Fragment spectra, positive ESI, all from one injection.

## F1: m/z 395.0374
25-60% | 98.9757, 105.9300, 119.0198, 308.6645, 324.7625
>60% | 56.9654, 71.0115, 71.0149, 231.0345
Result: Not annotated. Energy setting: 27.5.

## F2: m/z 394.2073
5-25% | 109.0287 [C6H5O2+], 111.0808 [C7H11O+], 111.1168 [C8H15+], 145.0499 [C6H9O4+], 162.0775, 323.1487 [C17H23O6+ (H9NO3 lost)]
25-60% | 69.0342 [C4H5O+], 81.0342 [C5H5O+], 87.0082 [C3H3O3+], 97.0291 [C5H5O2+], 105.0186 [C3H5O4+], 127.0392 [C6H7O3+]
>60% | 69.0707 [C5H9+], 85.0290 [C4H5O2+]
Result: Ion C17H32NO9+, likely [M+NH4]+ of C17H28O9; structure open. Energy setting: 27.5.
Candidates for C17H28O9 [M+NH4]+, with the chance of each: C=CCCCCCCOC1OC(COC(=O)CC(=O)O)C(O)C(O)C1O (in silico): 14% | not listed: 86%

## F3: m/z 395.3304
5-25% | 119.0857 [C9H11+]
25-60% | 81.0705 [C6H9+], 93.0704 [C7H9+], 95.0860 [C7H11+], 105.0702 [C8H9+], 107.0859 [C8H11+], 121.1013 [C9H13+], 147.0804 [C10H11O+], 149.1324 [C11H17+], 163.1480 [C12H19+], 189.1273 [C13H17O+], 203.1794 [C15H23+], 395.3307 [precursor]
>60% | 161.0961 [C11H13O+]
Result: Ion formula probably C28H43O+. Energy setting: 27.5.

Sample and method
Study organism: Sesbania cannabina
Acquired on: Q Exactive
Project: Reference metabolome of Sesbania cannabina, several tissues, redundant spectra removed
